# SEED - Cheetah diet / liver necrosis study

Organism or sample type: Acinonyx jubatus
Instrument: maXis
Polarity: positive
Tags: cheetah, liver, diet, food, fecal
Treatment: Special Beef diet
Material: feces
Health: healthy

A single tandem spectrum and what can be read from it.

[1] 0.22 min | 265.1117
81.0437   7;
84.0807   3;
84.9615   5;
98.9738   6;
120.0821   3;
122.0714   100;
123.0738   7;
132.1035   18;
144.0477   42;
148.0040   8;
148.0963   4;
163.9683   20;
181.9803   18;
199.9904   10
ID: Fragment formulas: 144.0477 C6H10NOS+, 122.0714 C6H8N3+, 81.0437 C4H5N2+. Ion formula C12H17N4OS+; adduct and structure open. Class: Diazines.
